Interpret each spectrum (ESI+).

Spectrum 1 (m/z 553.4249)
553.425(100.0) "precursor"
535.414(13.4) "C36H55O3+ (loss of H2O)"
171.117(17.4) "C13H15+"
159.117(13.3) "C12H15+"
157.101(14.9) "C12H13+"
145.101(16.0) "C11H13+"
143.086(12.9) "C11H11+"
133.101(13.8) "C10H13+"
131.086(15.5) "C10H11+"
119.086(16.3) "C9H11+"
105.070(13.3) "C8H9+"
95.086(21.8) "C7H11+"
93.070(15.0) "C7H9+"
81.070(19.6) "C6H9+"
Result: Tentative composition C36H57O4+. Eluted at 11.9 min.

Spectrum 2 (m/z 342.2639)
289.216(19.2) "C19H29O2+ (loss of 2 H2O + NH3)"
275.200(43.2) "C18H27O2+ (loss of CH9NO2)"
257.190(16.4) "C18H25O+ (loss of CH11NO3)"
203.128(95.2) "C10H19O4+"
153.091(20.8) "C9H13O2+"
135.080(24.6) "C9H11O+"
125.096(96.0) "C8H13O+"
107.086(100.0) "C8H11+"
105.070(13.1) "C8H9+"
97.101(81.3) "C7H13+"
93.070(15.7) "C7H9+"
83.086(25.6) "C6H11+"
81.070(15.2) "C6H9+"
79.054(30.6) "C6H7+"
Result: Ion formula C19H36NO4+; adduct and structure open. Eluted at 11.7 min.

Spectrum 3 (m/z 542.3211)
542.322(31.4) "precursor"
483.248(77.0) "C23H41NaO7P+ (loss of C3H9N)"
359.256(6.8) "C21H36NaO3+"
337.274(24.2) "C21H37O3+"
146.982(100.0) "C2H5NaO4P+"
109.101(6.5) "C8H13+"
95.086(14.7) "C7H11+"
93.070(5.8) "C7H9+"
91.054(3.7)
86.097(43.9) "C5H12N+"
83.086(5.4) "C6H11+"
81.070(18.5) "C6H9+"
79.055(3.8)
71.073(6.0)
Result: Ion C26H50NNaO7P+, likely [M+Na]+ of C26H50NO7P; structure open. Class: Glycerophospholipids. Eluted at 12.0 min.

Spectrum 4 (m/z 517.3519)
517.352(100.0) "precursor"
193.122(52.7) "C12H17O2+"
147.117(31.6) "C11H15+"
121.101(59.2) "C9H13+"
119.086(45.1) "C9H11+"
105.070(51.9) "C8H9+"
95.086(38.2) "C7H11+"
95.049(46.0) "C6H7O+"
93.070(94.7) "C7H9+"
91.054(54.9) "C7H7+"
83.086(34.9) "C6H11+"
81.070(62.0) "C6H9+"
81.034(64.3) "C5H5O+"
79.054(94.8) "C6H7+"
Result: Ion formula C31H49O6+; adduct and structure open. Eluted at 11.9 min.

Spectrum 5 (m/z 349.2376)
349.237(45.9) "precursor"
275.200(64.1) "C18H27O2+ (loss of C3H6O2)"
147.117(37.8) "C11H15+"
145.101(50.2) "C11H13+"
133.101(74.3) "C10H13+"
131.086(42.5) "C10H11+"
119.086(66.8) "C9H11+"
107.086(39.6) "C8H11+"
105.070(100.0) "C8H9+"
95.086(54.1) "C7H11+"
93.070(65.9) "C7H9+"
91.054(74.9) "C7H7+"
81.070(77.4) "C6H9+"
79.054(50.5) "C6H7+"
Result: Ion formula C21H33O4+; adduct and structure open. Eluted at 11.4 min.
Chance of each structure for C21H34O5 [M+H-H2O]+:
CCC=CCC1C(=O)C=CC1CCCCCCCC(=O)OCC(O)CO: 0.21
other: 0.79

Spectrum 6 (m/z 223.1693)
177.127(57.9) "C12H17O+ (loss of C2H6O)"
159.117(48.2) "C12H15+ (loss of C2H8O2)"
149.133(53.1) "C11H17+ (loss of C3H6O2)"
135.117(73.9) "C10H15+ (loss of C4H8O2)"
133.101(19.2) "C10H13+ (loss of C4H10O2)"
131.086(15.0)
121.101(10.9) "C9H13+"
117.070(12.3) "C9H9+"
107.086(32.3) "C8H11+"
95.086(75.2) "C7H11+"
93.070(96.0) "C7H9+"
91.054(13.4) "C7H7+"
81.070(100.0) "C6H9+"
79.054(24.8) "C6H7+"
Result: Ion formula C14H23O2+; adduct and structure open. Eluted at 11.7 min.

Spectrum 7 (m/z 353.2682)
261.221(94.3) "C18H29O+ (loss of C3H8O3)"
243.211(39.7) "C18H27+"
149.133(28.4) "C11H17+"
145.101(28.9) "C11H13+"
135.117(37.2) "C10H15+"
131.086(32.1) "C10H11+"
121.101(45.6) "C9H13+"
109.101(39.4) "C8H13+"
107.086(55.6) "C8H11+"
95.086(91.5) "C7H11+"
93.070(79.2) "C7H9+"
91.054(27.4) "C7H7+"
81.070(100.0) "C6H9+"
79.054(47.3) "C6H7+"
Result: Lipid MG 18:3 (C21H36O4, [M+H]+); chains and positions are not fixed. Eluted at 11.6 min.

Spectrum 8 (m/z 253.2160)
253.217(39.4) "precursor"
235.205(47.1) "C16H27O+ (loss of H2O)"
217.195(74.9) "C16H25+ (loss of 2 H2O)"
135.117(49.7) "C10H15+"
133.101(44.6) "C10H13+"
121.101(57.1) "C9H13+"
119.086(41.2) "C9H11+"
109.101(50.2) "C8H13+"
107.086(42.4) "C8H11+"
97.101(77.8) "C7H13+"
95.086(100.0) "C7H11+"
93.070(47.3) "C7H9+"
83.086(77.4) "C6H11+"
81.070(94.6) "C6H9+"
Result: Ion formula C16H29O2+; adduct and structure open. Class: Fatty Acyls. Eluted at 11.6 min.

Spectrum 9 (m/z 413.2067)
413.212(12.7) "precursor"
377.230(100.0) "C20H34NaO5+ (loss of HCl)"
359.220(13.0)
271.205(3.6)
Result: Ion C20H35ClNaO5+, likely [M+Na]+ of C20H35ClO5; structure open. Eluted at 11.3 min.
Chance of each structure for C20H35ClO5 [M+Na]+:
CCCCC(O)C(O)C=CC1C(O)CC(Cl)C1CCCCCCC(=O)O (in silico): 0.13
CC(O)CCCC(O)C=CC1C(O)CC(Cl)C1CCCCCCC(=O)O: 0.05
other: 0.82

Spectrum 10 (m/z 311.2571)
311.258(100.0) "precursor"
237.221(9.0) "C16H29O+ (loss of C3H6O2)"
149.133(8.7) "C11H17+"
135.117(18.0) "C10H15+"
123.117(8.2) "C9H15+"
121.101(23.3) "C9H13+"
109.101(13.5) "C8H13+"
107.086(15.2) "C8H11+"
97.101(25.8) "C7H13+"
95.086(30.1) "C7H11+"
93.070(18.5) "C7H9+"
83.086(36.1) "C6H11+"
81.070(37.0) "C6H9+"
79.054(14.9) "C6H7+"
Result: Ion formula C19H35O3+; adduct and structure open. Class: Glycerolipids. Eluted at 12.1 min.

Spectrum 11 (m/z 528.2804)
447.201(99.6) "C24H31O8+ (loss of C2H11NO2)"
319.227(96.6) "C20H31O3+"
291.195(100.0) "C18H27O3+"
273.185(56.5) "C18H25O2+"
217.159(26.9) "C15H21O+"
135.080(84.9) "C9H11O+"
131.086(22.6) "C10H11+"
113.060(18.6) "C6H9O2+"
109.065(85.3) "C7H9O+"
107.086(18.9) "C8H11+"
95.049(22.5) "C6H7O+"
93.070(25.3) "C7H9+"
81.070(26.7) "C6H9+"
79.054(21.4) "C6H7+"
Result: Ion C26H42NO10+, likely [M+NH4]+ of C26H38O10; structure open. Eluted at 11.6 min.

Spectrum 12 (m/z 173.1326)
173.133(100.0) "precursor"
158.109(20.3) "C12H14+•"
149.941(3.1)
145.101(21.9) "C11H13+ (loss of C2H4)"
144.094(4.2)
143.086(7.6) "C11H11+ (loss of C2H6)"
131.086(62.7) "C10H11+ (loss of C3H6)"
129.070(4.9) "C10H9+ (loss of C3H8)"
119.086(8.0) "C9H11+ (loss of C4H6)"
117.070(5.8) "C9H9+ (loss of C4H8)"
109.101(13.0) "C8H13+ (loss of C5H4)"
105.070(6.3) "C8H9+ (loss of C5H8)"
91.054(6.5) "C7H7+ (loss of C6H10)"
81.070(7.5) "C6H9+ (loss of C7H8)"
Result: Ion formula C13H17+; adduct and structure open. Eluted at 11.2 min.

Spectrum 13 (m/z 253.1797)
207.138(28.5) "C13H19O2+ (loss of C2H6O)"
189.127(29.0) "C13H17O+ (loss of C2H8O2)"
171.117(57.1) "C13H15+ (loss of C2H10O3)"
161.132(34.2) "C12H17+ (loss of C3H8O3)"
147.117(80.4) "C11H15+"
129.070(28.3) "C10H9+"
119.086(35.1) "C9H11+"
107.086(25.8) "C8H11+"
105.070(42.0) "C8H9+"
95.086(27.1) "C7H11+"
93.070(100.0) "C7H9+"
91.054(62.1) "C7H7+"
81.070(34.5) "C6H9+"
79.054(62.9) "C6H7+"
Result: Ion formula C15H25O3+; adduct and structure open. Eluted at 12.2 min.

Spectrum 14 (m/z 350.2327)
350.233(100.0) "precursor"
308.222(23.3) "C18H30NO3+ (loss of C2H2O)"
291.195(44.9) "C18H27O3+ (loss of C2H5NO)"
290.211(27.0) "C18H28NO2+ (loss of C2H4O2)"
273.185(30.5) "C18H25O2+ (loss of C2H7NO2)"
223.133(24.5) "C13H19O3+"
208.133(19.8) "C12H18NO2+"
145.101(16.3) "C11H13+"
138.128(20.4) "C9H16N+"
125.096(20.9) "C8H13O+"
119.086(21.0) "C9H11+"
97.101(25.6) "C7H13+"
81.070(25.5) "C6H9+"
79.054(16.9) "C6H7+"
Result: Ion formula C20H32NO4+; adduct and structure open. Eluted at 11.6 min.

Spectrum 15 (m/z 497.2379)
447.203(25.7) "C24H31O8+ (loss of CH6O2)"
305.211(52.3) "C19H29O3+"
291.195(34.1) "C18H27O3+"
273.185(46.0) "C18H25O2+"
217.159(17.3) "C15H21O+"
135.080(43.2) "C9H11O+"
131.086(19.2) "C10H11+"
113.060(100.0) "C6H9O2+"
109.065(55.4) "C7H9O+"
95.049(42.9) "C6H7O+"
93.070(23.0) "C7H9+"
91.054(18.0) "C7H7+"
81.070(25.2) "C6H9+"
79.054(16.4) "C6H7+"
Result: Ion formula C25H37O10+; adduct and structure open. Eluted at 11.4 min.

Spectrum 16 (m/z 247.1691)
247.169(100.0) "precursor"
229.159(29.9) "C16H21O+ (loss of H2O)"
201.164(54.0) "C15H21+ (loss of CH2O2)"
149.096(16.9) "C10H13O+ (loss of C6H10O)"
145.101(40.4) "C11H13+"
133.101(23.7) "C10H13+"
131.086(31.8) "C10H11+"
119.086(27.0) "C9H11+"
107.086(19.4) "C8H11+"
105.070(29.4) "C8H9+"
97.065(17.2) "C6H9O+"
93.070(20.2) "C7H9+"
91.054(25.9) "C7H7+"
81.070(22.8) "C6H9+"
Result: Ion formula C16H23O2+; adduct and structure open. Eluted at 11.4 min.

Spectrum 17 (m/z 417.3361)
417.337(17.9) "precursor"
273.221(100.0) "C19H29O+"
255.211(35.4) "C19H27+"
173.133(6.0) "C13H17+"
161.133(68.1) "C12H17+"
159.117(8.9) "C12H15+"
147.117(13.0) "C11H15+"
145.101(5.9) "C11H13+"
135.117(4.4) "C10H15+"
133.101(5.0) "C10H13+"
125.096(7.6) "C8H13O+"
121.101(5.1) "C9H13+"
107.085(6.9) "C8H11+"
105.070(8.1) "C8H9+"
Result: Tigogenin, C27H44O3, [M+H]+, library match (level 2). SMILES CC1CCC2(OC1)OC1CC3C4CCC5CC(O)CCC5(C)C4CCC3(C)C1C2C. Class: Prenol lipids. Eluted at 11.8 min.

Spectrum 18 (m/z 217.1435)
217.143(23.2) "precursor"
199.148(15.4)
153.091(14.5) "C9H13O2+ (loss of C2H8O2)"
135.081(29.8) "C9H11O+ (loss of C2H10O3)"
125.096(94.1) "C8H13O+ (loss of C3H8O3)"
119.086(17.6) "C9H11+ (loss of C2H10O4)"
117.070(19.0) "C9H9+"
107.086(46.7) "C8H11+"
105.070(20.1) "C8H9+"
97.101(100.0) "C7H13+"
93.070(19.0) "C7H9+"
91.054(19.8) "C7H7+"
83.086(33.0) "C6H11+"
79.054(23.0) "C6H7+"
Result: Ion formula C11H21O4+; adduct and structure open. Eluted at 12.1 min.

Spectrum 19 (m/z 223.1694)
177.127(45.9) "C12H17O+ (loss of C2H6O)"
159.117(40.0) "C12H15+ (loss of C2H8O2)"
149.133(43.8) "C11H17+ (loss of C3H6O2)"
135.117(61.0) "C10H15+ (loss of C4H8O2)"
133.101(15.8) "C10H13+ (loss of C4H10O2)"
131.086(14.2)
117.070(12.3) "C9H9+"
107.086(26.9) "C8H11+"
105.070(12.3) "C8H9+"
95.086(66.2) "C7H11+"
93.070(84.4) "C7H9+"
91.054(14.8) "C7H7+"
81.070(100.0) "C6H9+"
79.054(24.9) "C6H7+"
Result: Ion formula C14H23O2+; adduct and structure open. Eluted at 12.1 min.

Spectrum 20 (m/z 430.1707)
231.050(43.0) "C9H11O7+"
165.091(32.0) "C10H13O2+"
145.050(42.2) "C6H9O4+"
137.060(12.0) "C8H9O2+"
127.039(100.0) "C6H7O3+"
124.052(9.0)
109.029(8.0) "C6H5O2+"
105.070(8.3) "C8H9+"
105.018(21.8) "C3H5O4+"
99.044(24.1) "C5H7O2+"
97.029(60.4) "C5H5O2+"
87.008(20.4) "C3H3O3+"
85.029(40.3) "C4H5O2+"
81.034(22.2) "C5H5O+"
Result: Ion C19H28NO10+, likely [M+NH4]+ of C19H24O10; structure open. Eluted at 11.2 min.
Chance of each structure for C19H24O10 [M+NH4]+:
C=CCc1ccc(OC2OC(COC(=O)CC(=O)O)C(O)C(O)C2O)c(OC)c1: 0.47
other: 0.53

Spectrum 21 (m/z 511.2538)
447.202(56.2) "C24H31O8+ (loss of C2H8O2)"
319.227(73.5) "C20H31O3+"
291.195(91.4) "C18H27O3+"
273.185(64.1) "C18H25O2+"
217.159(31.2) "C15H21O+"
135.081(93.5) "C9H11O+"
131.085(29.6) "C10H11+"
113.060(34.5) "C6H9O2+"
109.065(100.0) "C7H9O+"
95.049(33.8) "C6H7O+"
93.070(30.4) "C7H9+"
91.054(22.9) "C7H7+"
81.070(32.1) "C6H9+"
79.054(28.1) "C6H7+"
Result: Ion formula C26H39O10+; adduct and structure open. Eluted at 11.7 min.

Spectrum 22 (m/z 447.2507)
275.200(68.8) "C18H27O2+"
159.117(41.7) "C12H15+"
145.101(43.5) "C11H13+"
133.101(54.8) "C10H13+"
131.086(45.5) "C10H11+"
125.096(41.0) "C8H13O+"
119.086(58.9) "C9H11+"
107.086(80.2) "C8H11+"
105.070(79.3) "C8H9+"
98.984(100.0) "C2H4KO2+"
93.070(60.9) "C7H9+"
91.054(54.1) "C7H7+"
81.070(46.1) "C6H9+"
79.054(57.3) "C6H7+"
Result: Formula C24H40O5 ([M+K]+), rings plus double bonds: 5. No structure assigned. Eluted at 11.8 min.

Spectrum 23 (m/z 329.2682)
311.258(37.4) "C19H35O3+ (loss of H2O)"
237.221(51.8) "C16H29O+ (loss of C3H8O3)"
219.211(83.7) "C16H27+"
149.133(32.6) "C11H17+"
135.117(75.1) "C10H15+"
121.101(100.0) "C9H13+"
109.101(31.2) "C8H13+"
107.086(46.7) "C8H11+"
97.101(36.1) "C7H13+"
95.086(55.1) "C7H11+"
93.070(47.4) "C7H9+"
83.086(52.8) "C6H11+"
81.070(74.4) "C6H9+"
79.054(34.7) "C6H7+"
Result: Ion C19H37O4+, likely [M+H]+ of C19H36O4; structure open. Class: Glycerolipids. Eluted at 12.1 min.

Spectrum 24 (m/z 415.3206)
273.221(34.7) "C19H29O+"
255.211(12.0) "C19H27+"
161.133(22.6) "C12H17+"
159.117(3.3)
147.117(4.1) "C11H15+"
119.086(100.0) "C9H11+"
91.054(4.8) "C7H7+"
Result: Ion formula C27H43O3+; adduct and structure open. Eluted at 11.4 min.

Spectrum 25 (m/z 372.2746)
193.123(54.4) "C12H17O2+"
131.086(42.2) "C10H11+"
115.075(58.2) "C6H11O2+"
109.065(55.8) "C7H9O+"
107.086(43.4) "C8H11+"
105.070(38.8) "C8H9+"
97.065(100.0) "C6H9O+"
95.086(44.5) "C7H11+"
95.049(42.5) "C6H7O+"
93.070(76.1) "C7H9+"
91.054(47.7) "C7H7+"
81.070(87.9) "C6H9+"
81.034(40.3) "C5H5O+"
79.054(68.7) "C6H7+"
Result: Ion C20H38NO5+, likely [M+NH4]+ of C20H34O5; structure open. Eluted at 11.7 min.
Chance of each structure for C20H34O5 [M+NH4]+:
CCOC(=O)CCCCCCCC1OC1CC1OC1CC1OC1CC: 0.19
other: 0.81

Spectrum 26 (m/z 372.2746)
173.118(36.0) "C9H17O3+"
133.101(49.4) "C10H13+"
121.101(69.2) "C9H13+"
119.086(38.8) "C9H11+"
109.101(55.3) "C8H13+"
107.086(67.4) "C8H11+"
105.070(41.6) "C8H9+"
95.086(77.4) "C7H11+"
95.049(52.2) "C6H7O+"
93.070(81.5) "C7H9+"
91.054(55.5) "C7H7+"
83.086(38.2) "C6H11+"
81.070(100.0) "C6H9+"
79.054(62.1) "C6H7+"
Result: Ion C20H38NO5+, likely [M+NH4]+ of C20H34O5; structure open. Eluted at 12.0 min.
Chance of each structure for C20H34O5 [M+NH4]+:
CCOC(=O)CCCCCCCC1OC1CC1OC1CC1OC1CC: 0.19
other: 0.81

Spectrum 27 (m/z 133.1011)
133.101(76.0) "precursor"
131.086(4.6)
117.960(4.2)
105.070(100.0) "C8H9+ (loss of C2H4)"
98.007(8.5)
91.054(36.6) "C7H7+ (loss of C3H6)"
89.002(11.5)
79.054(3.2)
Result: Ion formula C10H13+; adduct and structure open. May be an in-source fragment. Eluted at 11.9 min.

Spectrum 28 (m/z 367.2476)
367.247(42.0) "precursor"
293.211(100.0) "C18H29O3+ (loss of C3H6O2)"
275.201(8.2) "C18H27O2+ (loss of C3H8O3)"
125.096(8.3) "C8H13O+"
109.101(7.3) "C8H13+"
107.086(10.6) "C8H11+"
99.080(13.7) "C6H11O+"
97.101(10.2) "C7H13+"
95.086(8.0) "C7H11+"
93.070(10.2) "C7H9+"
91.054(6.8) "C7H7+"
81.070(14.4) "C6H9+"
79.054(11.8) "C6H7+"
71.086(19.8) "C5H11+"
Result: Tentative composition C21H35O5+. Eluted at 11.3 min.

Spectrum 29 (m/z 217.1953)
217.195(100.0) "precursor"
175.148(14.1) "C13H19+ (loss of C3H6)"
161.133(33.2) "C12H17+ (loss of C4H8)"
147.117(24.2) "C11H15+ (loss of C5H10)"
135.117(26.6) "C10H15+ (loss of C6H10)"
133.101(37.3) "C10H13+ (loss of C6H12)"
121.101(27.3) "C9H13+ (loss of C7H12)"
119.086(25.0) "C9H11+ (loss of C7H14)"
105.070(17.9) "C8H9+"
95.086(21.8) "C7H11+"
93.070(23.0) "C7H9+"
91.054(23.4) "C7H7+"
81.070(20.4) "C6H9+"
79.054(16.6) "C6H7+"
Result: Ion formula C16H25+; adduct and structure open. Eluted at 11.5 min.

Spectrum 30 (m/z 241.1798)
177.128(12.9) "C12H17O+ (loss of C2H8O2)"
159.117(30.8) "C12H15+ (loss of C2H10O3)"
149.133(14.2) "C11H17+ (loss of C3H8O3)"
135.117(23.1) "C10H15+"
133.101(11.3)
131.086(13.8) "C10H11+"
117.070(12.6) "C9H9+"
107.086(13.0) "C8H11+"
95.086(25.1) "C7H11+"
93.070(33.3) "C7H9+"
85.065(10.7) "C5H9O+"
81.070(43.3) "C6H9+"
79.054(15.9) "C6H7+"
71.049(100.0) "C4H7O+"
Result: Ion formula C14H25O3+; adduct and structure open. Eluted at 11.3 min.

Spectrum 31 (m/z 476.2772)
335.258(100.0) "C21H35O3+"
135.117(3.2)
121.101(6.8) "C9H13+"
119.086(4.1) "C9H11+"
109.101(8.0) "C8H13+"
107.085(7.1) "C8H11+"
105.070(4.3) "C8H9+"
95.086(20.4) "C7H11+"
93.070(15.3) "C7H9+"
91.054(4.3) "C7H7+"
81.070(22.2) "C6H9+"
79.054(11.4) "C6H7+"
Result: Fragments are those of a lysophosphatidylethanolamine. Mass fits LPE 18:3, C23H42NO7P, as [M+H]+. Eluted at 11.4 min.

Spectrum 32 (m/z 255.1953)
177.127(21.4) "C12H17O+ (loss of C3H10O2)"
159.117(40.4) "C12H15+ (loss of C3H12O3)"
149.133(23.6) "C11H17+"
135.117(31.0) "C10H15+"
133.101(14.3) "C10H13+"
131.086(13.3) "C10H11+"
117.070(13.9) "C9H9+"
107.086(14.8) "C8H11+"
95.086(25.5) "C7H11+"
93.070(45.1) "C7H9+"
85.065(16.8) "C5H9O+"
81.070(56.2) "C6H9+"
79.054(15.8) "C6H7+"
71.049(100.0) "C4H7O+"
Result: Ion formula C15H27O3+; adduct and structure open. Eluted at 12.0 min.

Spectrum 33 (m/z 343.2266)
343.227(77.3) "precursor"
221.154(31.8) "C14H21O2+"
163.112(60.1) "C11H15O+"
151.075(51.9) "C9H11O2+"
145.101(100.0) "C11H13+"
135.080(30.4) "C9H11O+"
123.080(28.0) "C8H11O+"
119.086(33.2) "C9H11+"
107.086(74.6) "C8H11+"
105.070(70.0) "C8H9+"
95.086(62.3) "C7H11+"
95.049(53.1) "C6H7O+"
93.070(64.1) "C7H9+"
81.070(32.0) "C6H9+"
Result: Ion formula C22H31O3+; adduct and structure open. Eluted at 11.7 min.

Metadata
Species: Solanum lycopersicum
Acquired on: Q Exactive
Preparation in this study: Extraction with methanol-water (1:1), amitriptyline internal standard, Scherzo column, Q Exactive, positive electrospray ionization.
Run details: material: Leaves; extract: methanol-water (1:1); method: Scherzo column, positive ESI, Q Exactive
Dataset: Tomato Endophyte Positive Mode
